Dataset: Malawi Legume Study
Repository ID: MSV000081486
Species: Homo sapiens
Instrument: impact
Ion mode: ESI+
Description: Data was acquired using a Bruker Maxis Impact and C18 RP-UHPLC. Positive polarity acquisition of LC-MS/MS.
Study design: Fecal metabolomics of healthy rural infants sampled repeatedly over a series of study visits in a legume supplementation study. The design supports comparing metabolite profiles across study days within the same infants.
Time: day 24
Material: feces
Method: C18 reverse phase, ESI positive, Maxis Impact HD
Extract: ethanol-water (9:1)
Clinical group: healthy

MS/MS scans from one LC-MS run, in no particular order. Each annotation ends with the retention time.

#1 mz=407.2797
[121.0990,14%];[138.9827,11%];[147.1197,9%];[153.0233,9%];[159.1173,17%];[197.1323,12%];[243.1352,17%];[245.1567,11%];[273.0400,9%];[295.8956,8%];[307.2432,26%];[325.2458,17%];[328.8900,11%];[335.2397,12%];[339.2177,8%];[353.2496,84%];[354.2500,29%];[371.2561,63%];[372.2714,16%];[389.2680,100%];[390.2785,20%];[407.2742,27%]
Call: Main product ions: 389.2680 C24H37O4+, 371.2561 C24H35O3+, 353.2496 C24H33O2+. Composition C24H39O5+; not identified further. Class: Steroids and steroid derivatives. It comes off at 3.8 min.

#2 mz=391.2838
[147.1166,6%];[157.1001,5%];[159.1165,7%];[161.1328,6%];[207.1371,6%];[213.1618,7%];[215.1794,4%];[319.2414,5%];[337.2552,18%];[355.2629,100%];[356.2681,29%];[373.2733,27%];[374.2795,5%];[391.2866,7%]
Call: Peaks explained: 373.2733 C24H37O3+, 355.2629 C24H35O2+, 337.2552 C24H33O+, 159.1165 C12H15+. Composition C24H39O4+; not identified further. Class: Steroids and steroid derivatives. It comes off at 3.9 min.

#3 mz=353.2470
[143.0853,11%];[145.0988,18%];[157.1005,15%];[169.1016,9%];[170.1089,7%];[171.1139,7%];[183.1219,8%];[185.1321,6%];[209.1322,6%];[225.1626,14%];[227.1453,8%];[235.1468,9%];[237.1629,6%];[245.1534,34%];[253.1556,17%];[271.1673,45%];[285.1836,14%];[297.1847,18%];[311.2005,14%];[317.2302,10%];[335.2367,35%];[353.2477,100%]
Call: Main product ions: 335.2367 C24H31O+, 297.1847 C20H25O2+, 271.1673 C18H23O2+, 245.1534 C16H21O2+. Composition C24H33O2+; not identified further. It comes off at 4.2 min.

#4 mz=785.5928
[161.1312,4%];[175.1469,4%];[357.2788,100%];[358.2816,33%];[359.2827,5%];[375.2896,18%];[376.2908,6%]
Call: Fragments: 375.2896 C24H39O3+, 357.2788 C24H37O2+, 175.1469 C13H19+. Composition C48H81O8+; not identified further. Class: Steroids and steroid derivatives. It comes off at 5.2 min.

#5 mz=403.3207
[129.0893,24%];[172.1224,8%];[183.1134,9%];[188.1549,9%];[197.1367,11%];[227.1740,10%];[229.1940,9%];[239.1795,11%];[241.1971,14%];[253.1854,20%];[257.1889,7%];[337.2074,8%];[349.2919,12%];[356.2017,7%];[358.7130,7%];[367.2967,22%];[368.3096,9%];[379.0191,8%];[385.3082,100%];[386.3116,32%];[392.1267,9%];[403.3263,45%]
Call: Peaks explained: 385.3082 C26H41O2+, 349.2919 C26H37+, 241.1971 C18H25+. Composition C26H43O3+; not identified further. It comes off at 4.4 min.
Candidates for C26H42O3 [M+H]+, with the chance of each: CC(CCCC(C)(C)O)C1CCC2C(=CC=C3CC(O)CCC3=O)CCCC21C, p=7%; CC(=O)C12CCCCC1CC1C3CC(C)C4(O)CC(O)CCC4(C)C3CCC12C, p=6%; CC(CCCC(C)(C)O)C1CCC2C(C=CC3=CC(O)CC(O)C3)=CCCC21C, p=6%; other, p=81%

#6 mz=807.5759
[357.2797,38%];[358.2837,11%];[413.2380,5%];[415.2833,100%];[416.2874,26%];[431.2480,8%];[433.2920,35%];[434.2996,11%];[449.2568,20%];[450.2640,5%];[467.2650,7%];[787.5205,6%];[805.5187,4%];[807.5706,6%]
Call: Fragment formulas: 449.2568 C25H37O7+, 357.2797 C24H37O2+. Composition C48H80NaO8+; not identified further. It comes off at 5.2 min.

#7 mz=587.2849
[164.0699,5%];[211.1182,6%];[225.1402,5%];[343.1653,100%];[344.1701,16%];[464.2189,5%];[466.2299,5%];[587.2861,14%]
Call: C33H39N4O6+; most likely C33H38N4O6 as [M+H]+. No structure assigned. It comes off at 3.6 min.
Candidates for C33H38N4O6 [M+H]+, with the chance of each: C=CC1=C(C)C(Cc2[nH]c(C=C3N=C(CC4NC(=O)C(C)=C4C=C)C(C)=C3CCC(=O)O)c(CCC(=O)O)c2C)NC1=O (in silico), p=13%; other, p=87%

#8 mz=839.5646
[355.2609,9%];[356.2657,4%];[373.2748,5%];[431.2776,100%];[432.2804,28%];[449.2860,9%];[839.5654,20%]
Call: Composition C48H80NaO10+; not identified further. Class: Steroids and steroid derivatives. It comes off at 4.6 min.

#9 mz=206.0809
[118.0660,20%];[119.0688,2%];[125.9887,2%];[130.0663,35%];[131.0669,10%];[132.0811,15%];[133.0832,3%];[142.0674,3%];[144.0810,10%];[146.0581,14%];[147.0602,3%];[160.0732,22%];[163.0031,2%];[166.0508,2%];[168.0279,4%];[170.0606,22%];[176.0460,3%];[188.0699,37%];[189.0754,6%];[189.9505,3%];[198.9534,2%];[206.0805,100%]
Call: Fragments: 188.0699 C11H10NO2+, 170.0606 C11H8NO+, 144.0810 C10H10N+, 132.0811 C9H10N+, 130.0663 C9H8N+, 118.0660 C8H8N+. [M+H]+ of Indolelactic acid (C11H11NO3); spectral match. c1[nH]c2ccccc2c1CC(O)C(=O)O. It comes off at 2.6 min.

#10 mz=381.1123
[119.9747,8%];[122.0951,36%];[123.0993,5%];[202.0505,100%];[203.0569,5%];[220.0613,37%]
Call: Assigned ions: 220.0613 C6H15NNaO4S+, 122.0951 C6H13NNa+, 119.9747 C2H2NO3S+. Composition C12H26N2NaO6S2+; not identified further. It comes off at 0.8 min.

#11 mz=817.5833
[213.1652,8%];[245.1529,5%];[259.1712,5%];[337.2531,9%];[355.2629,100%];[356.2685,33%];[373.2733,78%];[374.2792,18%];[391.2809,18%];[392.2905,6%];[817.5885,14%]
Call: Main product ions: 373.2733 C24H37O3+, 355.2629 C24H35O2+, 337.2531 C24H33O+, 259.1712 C17H23O2+, 245.1529 C16H21O2+, 213.1652 C16H21+. Composition C48H81O10+; not identified further. It comes off at 3.9 min.
Candidates for C24H40O5 [2M+H]+, with the chance of each: cholic acid, CC(CCC(=O)O)C1CCC2C3C(O)CC4CC(O)CCC4(C)C3CC(O)C12C, p=30%; other, p=70%

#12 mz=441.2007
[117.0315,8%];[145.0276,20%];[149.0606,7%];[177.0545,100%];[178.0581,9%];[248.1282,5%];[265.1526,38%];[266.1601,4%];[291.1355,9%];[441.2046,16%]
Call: Main product ions: 291.1355 C15H19N2O4+, 177.0545 C10H9O3+, 145.0276 C9H5O2+. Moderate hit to Diferuloyl putrescine, c1c(C=CC(=O)NCCCCNC(=O)C=Cc2ccc(O)c(OC)c2)ccc(O)c1OC; C24H28N2O6 as [M+H]+. The formula is firmer than the structure. It comes off at 3.5 min.

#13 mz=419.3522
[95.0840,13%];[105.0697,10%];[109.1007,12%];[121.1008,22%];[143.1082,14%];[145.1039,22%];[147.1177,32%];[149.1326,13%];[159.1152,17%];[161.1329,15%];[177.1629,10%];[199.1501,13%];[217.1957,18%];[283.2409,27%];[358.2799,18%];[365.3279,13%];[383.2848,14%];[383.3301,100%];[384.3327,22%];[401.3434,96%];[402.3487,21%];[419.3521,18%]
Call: Peaks explained: 401.3434 C27H45O2+, 383.3301 C27H43O+, 217.1957 C16H25+, 161.1329 C12H17+, 147.1177 C11H15+, 121.1008 C9H13+. Composition C27H47O3+; not identified further. It comes off at 5.2 min.
